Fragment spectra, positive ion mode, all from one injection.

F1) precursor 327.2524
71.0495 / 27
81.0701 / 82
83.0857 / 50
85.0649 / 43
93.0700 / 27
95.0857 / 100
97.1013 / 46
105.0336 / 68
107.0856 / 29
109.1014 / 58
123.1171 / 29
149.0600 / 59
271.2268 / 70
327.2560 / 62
Not annotated. RT 702 s.

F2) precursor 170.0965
92.0496 / 18 (C6H6N+)
93.0574 / 20 (C6H7N+•)
128.1435 / 1
143.0855 / 1
153.0701 / 1 (C12H9+)
170.0967 / 100 (C12H12N+ (precursor))
Ion formula C12H12N+; adduct and structure open. RT 703 s.

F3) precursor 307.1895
71.0859 / 94 (C5H11+)
81.0702 / 52 (C6H9+)
93.0700 / 27 (C7H9+)
95.0857 / 40 (C7H11+)
99.0806 / 100 (C6H11O+)
107.0857 / 26 (C8H11+)
109.0649 / 22 (C7H9O+)
109.1014 / 22 (C8H13+)
123.0442 / 27 (C7H7O2+)
123.0806 / 29 (C8H11O+)
191.1069 / 96 (C12H15O2+)
209.1174 / 30 (C12H17O3+)
289.1799 / 47 (C18H25O3+)
307.1893 / 78 (C18H27O4+ (precursor))
Ion formula C18H27O4+; adduct and structure open. RT 703 s.

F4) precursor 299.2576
71.0858 / 38 (C5H11+)
81.0701 / 92 (C6H9+)
83.0859 / 56 (C6H11+)
91.0544 / 41 (C7H7+)
93.0701 / 49 (C7H9+)
95.0858 / 100 (C7H11+)
97.1013 / 69 (C7H13+)
105.0700 / 31 (C8H9+)
107.0856 / 50 (C8H11+)
109.1013 / 71 (C8H13+)
119.0858 / 57 (C9H11+)
121.1014 / 44 (C9H13+)
123.1170 / 31 (C9H15+)
133.1013 / 59 (C10H13+)
Ion formula C18H35O3+; adduct and structure open. RT 706 s.

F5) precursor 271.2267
81.0702 / 83 (C6H9+)
83.0857 / 45 (C6H11+)
91.0544 / 31 (C7H7+)
93.0701 / 40 (C7H9+)
95.0856 / 100 (C7H11+)
97.1013 / 48 (C7H13+)
105.0701 / 34 (C8H9+)
109.1014 / 58 (C8H13+)
119.0859 / 39 (C9H11+)
133.1014 / 53 (C10H13+)
147.1168 / 31 (C11H15+)
161.1327 / 31
217.1956 / 62 (C16H25+)
235.2059 / 42 (C16H27O+)
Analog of Nephrosteranic acid (CCCCCCCCCCCC1OC(=O)C(C)C1C(=O)O); mass difference -27.9949, -CO. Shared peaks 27, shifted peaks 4. That gives C16H30O3 ([M+H]+). The formula is firmer than the structure. RT 711 s.

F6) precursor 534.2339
105.0336 / 26 (C7H5O+)
113.0599 / 4 (C6H9O2+)
149.0600 / 100 (C9H9O2+)
193.0861 / 16 (C11H13O3+)
307.1173 / 3
351.1450 / 3
C27H36NO10+; most likely C27H32O10 as [M+NH4]+. No structure assigned. RT 712 s.
Possible structures for C27H32O10 [M+NH4]+ (probability): O=C(CCCC(=O)OCCOCCOC(=O)c1ccccc1)OCCOCCOC(=O)c1ccccc1 (in silico) 20%; not listed 80%

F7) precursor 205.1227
72.9375 / 13
83.0494 / 58 (C5H7O+)
95.0857 / 11 (C7H11+)
109.0649 / 15 (C7H9O+)
113.9638 / 55
119.0856 / 12 (C9H11+)
131.9744 / 37
145.1014 / 17 (C11H13+)
149.0600 / 38 (C9H9O2+)
159.1171 / 29 (C12H15+)
163.1120 / 23 (C11H15O+)
172.0886 / 12 (C12H12O+•)
187.1120 / 26 (C13H15O+)
205.1225 / 100 (C13H17O2+ (precursor))
Ion formula C13H17O2+; adduct and structure open. RT 714 s.

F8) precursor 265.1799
71.0859 / 17 (C5H11+)
83.0857 / 9 (C6H11+)
95.0857 / 7 (C7H11+)
99.0806 / 13 (C6H11O+)
119.0857 / 18 (C9H11+)
123.0442 / 19 (C7H7O2+)
123.0805 / 8 (C8H11O+)
125.0235 / 24 (C6H5O3+)
135.0806 / 15 (C9H11O+)
147.0806 / 44 (C10H11O+)
165.0913 / 23 (C10H13O2+)
195.1018 / 34 (C11H15O3+)
247.1695 / 15 (C16H23O2+)
265.1799 / 100 (C16H25O3+ (precursor))
Ion formula C16H25O3+; adduct and structure open. RT 715 s.

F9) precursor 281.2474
71.0859 / 51 (C5H11+)
81.0701 / 100 (C6H9+)
83.0857 / 55 (C6H11+)
91.0543 / 19 (C7H7+)
93.0700 / 26 (C7H9+)
95.0856 / 96 (C7H11+)
97.1013 / 46 (C7H13+)
107.0856 / 26 (C8H11+)
109.1013 / 49 (C8H13+)
119.0857 / 21 (C9H11+)
123.1169 / 26 (C9H15+)
133.1013 / 27 (C10H13+)
147.1169 / 19 (C11H15+)
245.2264 / 21 (C18H29+)
Ion formula C18H33O2+; adduct and structure open. RT 716 s.

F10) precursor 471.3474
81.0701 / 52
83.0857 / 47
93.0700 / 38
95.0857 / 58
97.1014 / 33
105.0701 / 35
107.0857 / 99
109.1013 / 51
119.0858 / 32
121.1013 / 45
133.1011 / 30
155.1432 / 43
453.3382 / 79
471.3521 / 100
Unknown. RT 716 s.

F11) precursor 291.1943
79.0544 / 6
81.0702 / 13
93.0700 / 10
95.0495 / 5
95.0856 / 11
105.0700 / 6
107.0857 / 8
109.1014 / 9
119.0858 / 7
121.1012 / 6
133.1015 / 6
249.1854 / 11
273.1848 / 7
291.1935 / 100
Unknown. RT 717 s.

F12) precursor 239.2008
71.0859 / 17 (C5H11+)
81.0701 / 89 (C6H9+)
83.0857 / 20 (C6H11+)
93.0700 / 15 (C7H9+)
95.0856 / 100 (C7H11+)
97.1012 / 20 (C7H13+)
109.1013 / 55 (C8H13+)
119.0857 / 15 (C9H11+)
121.1013 / 17 (C9H13+)
123.1169 / 27 (C9H15+)
133.1014 / 16
203.1798 / 36 (C15H23+)
211.2059 / 19 (C14H27O+)
221.1903 / 28 (C15H25O+)
Ion formula C15H27O2+; adduct and structure open. RT 719 s.

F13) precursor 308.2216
71.0859 / 15 (C5H11+)
79.0545 / 12 (C6H7+)
80.0499 / 9 (C5H6N+)
81.0702 / 12 (C6H9+)
93.0701 / 8 (C7H9+)
97.1014 / 10 (C7H13+)
99.0804 / 12 (C6H11O+)
107.0857 / 15 (C8H11+)
125.0964 / 13 (C8H13O+)
138.1279 / 10 (C9H16N+)
164.1071 / 83 (C10H14NO+)
192.1385 / 100 (C12H18NO+)
290.2115 / 83 (C18H28NO2+)
308.2226 / 29 (C18H30NO3+ (precursor))
Ion formula C18H30NO3+; adduct and structure open. RT 723 s.

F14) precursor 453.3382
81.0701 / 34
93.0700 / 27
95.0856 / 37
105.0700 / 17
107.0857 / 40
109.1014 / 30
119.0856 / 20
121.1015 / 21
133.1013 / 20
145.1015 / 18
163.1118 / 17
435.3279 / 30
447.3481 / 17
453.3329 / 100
Unknown. RT 726 s.

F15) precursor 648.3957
79.0545 / 14 (C6H7+)
81.0702 / 15 (C6H9+)
83.0858 / 26 (C6H11+)
97.1013 / 79 (C7H13+)
107.0857 / 34 (C8H11+)
125.0963 / 90 (C8H13O+)
153.0913 / 24 (C9H13O2+)
189.1124 / 51 (C9H17O4+)
217.1439 / 17 (C11H21O4+)
227.1283 / 100 (C12H19O4+)
397.2228 / 53 (C21H33O7+)
415.2335 / 34 (C21H35O8+)
443.2649 / 61 (C23H39O8+)
613.3600 / 28 (C32H53O11+)
C32H58NO12+; most likely C32H54O12 as [M+NH4]+. No structure assigned. RT 726 s.

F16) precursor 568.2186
105.0337 / 29 (C7H5O+)
149.0600 / 100 (C9H9O2+)
193.0862 / 20 (C11H13O3+)
C30H34NO10+; most likely C30H30O10 as [M+NH4]+. No structure assigned. RT 727 s.
Possible structures for C30H30O10 [M+NH4]+ (probability): O=C(OCCOCCOC(=O)c1ccccc1C(=O)OCCOCCOC(=O)c1ccccc1)c1ccccc1 (in silico) 19%; not listed 81%

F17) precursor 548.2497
89.0598 / 7 (C4H9O2+)
95.0492 / 5 (C6H7O+)
97.1014 / 4
105.0337 / 85 (C7H5O+)
113.0599 / 8 (C6H9O2+)
125.0963 / 5 (C8H13O+)
133.0863 / 3
143.0705 / 4
149.0600 / 90 (C9H9O2+)
163.0756 / 100 (C10H11O2+)
193.0861 / 10 (C11H13O3+)
227.1282 / 6 (C12H19O4+)
351.1445 / 14 (C18H23O7+)
387.2029 / 3
C28H38NO10+; most likely C28H34O10 as [M+NH4]+. No structure assigned. RT 731 s.

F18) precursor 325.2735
79.0545 / 23 (C6H7+)
81.0337 / 24
81.0701 / 89 (C6H9+)
83.0857 / 33 (C6H11+)
93.0700 / 40 (C7H9+)
95.0856 / 100 (C7H11+)
97.1013 / 22 (C7H13+)
107.0856 / 39 (C8H11+)
109.1013 / 59 (C8H13+)
121.1013 / 42 (C9H13+)
135.1169 / 28 (C10H15+)
181.0498 / 72
289.2524 / 37 (C20H33O+)
307.2627 / 99 (C20H35O2+)
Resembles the [M+H]+ spectrum of FA 20:2 (m/z 309.2788); the precursor differs by +O. 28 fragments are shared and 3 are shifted. Ion C20H37O3+, neutral C20H36O3. Reads as an extra oxygen (hydroxylated or oxidized form). The formula is firmer than the structure. RT 732 s.

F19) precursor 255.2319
71.0859 / 48 (C5H11+)
81.0701 / 80 (C6H9+)
83.0858 / 100 (C6H11+)
93.0700 / 55 (C7H9+)
95.0857 / 79 (C7H11+)
97.0649 / 42 (C6H9O+)
97.1013 / 72 (C7H13+)
107.0857 / 59 (C8H11+)
109.1014 / 50 (C8H13+)
121.1013 / 56 (C9H13+)
135.1170 / 64 (C10H15+)
149.1328 / 56
219.2112 / 82 (C16H27+)
237.2216 / 46 (C16H29O+)
Ion formula C16H31O2+; adduct and structure open. RT 732 s.

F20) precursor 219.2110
79.0545 / 32 (C6H7+)
81.0702 / 50 (C6H9+)
91.0544 / 12 (C7H7+)
93.0700 / 65 (C7H9+)
95.0857 / 43 (C7H11+)
107.0857 / 55 (C8H11+)
109.1013 / 28 (C8H13+)
121.1014 / 72 (C9H13+)
123.1170 / 15 (C9H15+)
135.1170 / 67 (C10H15+)
137.1328 / 11 (C10H17+)
149.1328 / 49 (C11H17+)
163.1483 / 28 (C12H19+)
219.2112 / 100 (C16H27+ (precursor))
Ion formula C16H27+; adduct and structure open. RT 733 s.

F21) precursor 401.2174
83.0858 / 29 (C6H11+)
97.1013 / 13 (C7H13+)
123.0078 / 51
125.0963 / 15 (C8H13O+)
141.0184 / 93 (C6H5O4+)
159.0292 / 42 (C6H7O5+)
159.0583 / 9
169.0134 / 32 (C7H5O5+)
175.0969 / 11 (C8H15O4+)
187.0240 / 100 (C7H7O6+)
189.1123 / 10 (C9H17O4+)
215.0190 / 27 (C8H7O7+)
303.1370 / 33
401.2205 / 16 (C20H33O8+ (precursor))
C20H33O8+; most likely C20H32O8 as [M+H]+. No structure assigned. RT 744 s.

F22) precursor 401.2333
95.0856 / 20 (C7H11+)
107.0856 / 24 (C8H11+)
119.0858 / 23 (C9H11+)
121.1014 / 40 (C9H13+)
147.1170 / 34 (C11H15+)
159.1170 / 23 (C12H15+)
173.1327 / 22 (C13H17+)
175.1483 / 19 (C13H19+)
281.2263 / 35 (C21H29+)
303.1370 / 47 (C21H19O2+)
309.2210 / 48 (C22H29O+)
327.2319 / 100 (C22H31O2+)
355.2274 / 77 (C23H31O3+)
373.2376 / 18 (C23H33O4+)
Ion formula C24H33O5+; adduct and structure open. RT 749 s.
Possible structures (probability): CC(C)C1=CC23CCC4C(C)(C(=O)O)CCCC4(C)C2CC1C1C(=O)OC(=O)C13 as [M+H]+ 10%; CC(C)C1=CC23CCC4C(C)(C(=O)O)CCCC4(C)C2CC1C(C(=O)O)C3C(=O)O as [M+H-H2O]+ 9%; not listed 81%

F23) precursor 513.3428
81.0701 / 19 (C6H9+)
83.0857 / 26 (C6H11+)
97.1013 / 82 (C7H13+)
107.0856 / 26 (C8H11+)
109.1013 / 19 (C8H13+)
125.0962 / 86 (C8H13O+)
127.1118 / 34 (C8H15O+)
143.1069 / 16 (C8H15O2+)
153.0912 / 29 (C9H13O2+)
171.1019 / 15 (C9H15O3+)
189.1123 / 100 (C9H17O4+)
227.1281 / 21 (C12H19O4+)
369.2280 / 45 (C20H33O6+)
513.3443 / 66 (C28H49O8+ (precursor))
Ion formula C28H49O8+; adduct and structure open. Another ion of the same compound would help confirm this. RT 755 s.

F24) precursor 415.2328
79.0545 / 14 (C6H7+)
81.0701 / 14 (C6H9+)
83.0857 / 38 (C6H11+)
93.0700 / 8 (C7H9+)
97.1013 / 100 (C7H13+)
107.0856 / 27 (C8H11+)
125.0962 / 95 (C8H13O+)
135.0806 / 10 (C9H11O+)
153.0913 / 7 (C9H13O2+)
171.1016 / 11 (C9H15O3+)
189.1123 / 67 (C9H17O4+)
227.1282 / 33 (C12H19O4+)
397.2225 / 11 (C21H33O7+)
415.2340 / 49 (C21H35O8+ (precursor))
Ion formula C21H35O8+; adduct and structure open. RT 756 s.

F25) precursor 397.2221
79.0545 / 26 (C6H7+)
81.0701 / 23 (C6H9+)
83.0857 / 30 (C6H11+)
93.0701 / 15 (C7H9+)
97.1014 / 90 (C7H13+)
107.0857 / 34 (C8H11+)
109.1013 / 16 (C8H13+)
125.0963 / 100 (C8H13O+)
153.0912 / 16 (C9H13O2+)
171.1018 / 19 (C9H15O3+)
189.1124 / 98 (C9H17O4+)
227.1283 / 39 (C12H19O4+)
245.1386 / 29 (C12H21O5+)
397.2230 / 94 (C21H33O7+ (precursor))
Ion formula C21H33O7+; adduct and structure open. Another ion of the same compound would help confirm this. RT 757 s.

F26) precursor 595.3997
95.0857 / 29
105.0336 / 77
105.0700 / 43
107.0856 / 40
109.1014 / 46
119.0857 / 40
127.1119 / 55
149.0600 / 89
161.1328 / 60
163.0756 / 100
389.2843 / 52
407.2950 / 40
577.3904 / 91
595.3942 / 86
No annotation. RT 758 s.

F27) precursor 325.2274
148.0758 / 4 (C9H10NO+)
176.1073 / 79 (C11H14NO+)
253.1332 / 2
281.1647 / 69 (C18H21N2O+)
296.1880 / 14 (C19H24N2O+•)
325.2276 / 100 (C21H29N2O+ (precursor))
Ion formula C21H29N2O+; adduct and structure open. RT 759 s.

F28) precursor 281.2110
71.0859 / 41 (C5H11+)
79.0546 / 18 (C6H7+)
81.0702 / 34 (C6H9+)
83.0858 / 24 (C6H11+)
93.0700 / 21 (C7H9+)
95.0492 / 21 (C6H7O+)
95.0857 / 31 (C7H11+)
99.0806 / 25 (C6H11O+)
107.0856 / 16 (C8H11+)
109.1013 / 21 (C8H13+)
151.1120 / 34 (C10H15O+)
181.1226 / 69
263.2007 / 54 (C17H27O2+)
281.2109 / 100 (C17H29O3+ (precursor))
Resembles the [M+H]+ spectrum of FA 18:3;O (m/z 295.2268); the precursor differs by -CH2. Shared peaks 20, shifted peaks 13. That gives C17H28O3 ([M+H]+). The link is tentative. RT 762 s.

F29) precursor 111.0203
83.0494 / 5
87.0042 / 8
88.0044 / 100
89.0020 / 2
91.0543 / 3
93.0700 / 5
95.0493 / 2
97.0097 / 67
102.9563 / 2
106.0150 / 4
No confident match or formula. RT 766 s.

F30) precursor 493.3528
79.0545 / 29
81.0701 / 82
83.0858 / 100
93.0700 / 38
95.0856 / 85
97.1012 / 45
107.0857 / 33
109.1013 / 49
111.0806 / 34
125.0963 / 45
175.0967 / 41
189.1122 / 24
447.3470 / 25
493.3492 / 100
No confident match or formula. RT 766 s.

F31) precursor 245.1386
79.0545 / 20 (C6H7+)
81.0701 / 18 (C6H9+)
83.0858 / 41 (C6H11+)
91.0544 / 18 (C7H7+)
93.0701 / 13 (C7H9+)
97.1013 / 96 (C7H13+)
107.0856 / 36 (C8H11+)
117.0701 / 10 (C9H9+)
125.0962 / 100 (C8H13O+)
135.0807 / 10 (C9H11O+)
167.0858 / 10
171.1016 / 11 (C9H15O3+)
189.1124 / 80 (C9H17O4+)
245.1372 / 83 (C12H21O5+ (precursor))
Ion formula C12H21O5+; adduct and structure open. RT 771 s.

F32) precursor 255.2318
71.0859 / 50 (C5H11+)
81.0702 / 79 (C6H9+)
83.0857 / 100 (C6H11+)
93.0700 / 54 (C7H9+)
95.0857 / 76 (C7H11+)
97.0649 / 36 (C6H9O+)
97.1013 / 73 (C7H13+)
107.0856 / 55 (C8H11+)
109.1013 / 44 (C8H13+)
121.1013 / 51 (C9H13+)
135.1171 / 55 (C10H15+)
149.1328 / 53
219.2112 / 58 (C16H27+)
237.2218 / 31 (C16H29O+)
Ion formula C16H31O2+; adduct and structure open. Class: Fatty Acyls. RT 772 s.

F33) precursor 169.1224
71.0131 / 74 (C3H3O2+)
79.0545 / 18 (C6H7+)
81.0701 / 73 (C6H9+)
95.0491 / 12 (C6H7O+)
95.0856 / 25 (C7H11+)
99.0442 / 25 (C5H7O2+)
109.0649 / 67 (C7H9O+)
109.1013 / 12 (C8H13+)
111.0442 / 33 (C6H7O2+)
113.0598 / 36 (C6H9O2+)
123.0806 / 46 (C8H11O+)
127.0754 / 19 (C7H11O2+)
141.0704 / 14
169.1227 / 100 (C10H17O2+ (precursor))
Ion formula C10H17O2+; adduct and structure open. RT 772 s.

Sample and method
Organism or sample type: Solanum lycopersicum
Acquired on: Q Exactive
Preparation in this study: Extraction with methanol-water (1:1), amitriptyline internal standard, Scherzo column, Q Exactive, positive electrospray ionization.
Extract: methanol-water (1:1)
Material: Skin
Method: Scherzo column, positive ESI, Q Exactive
Project: Tomato Endophyte Positive Mode
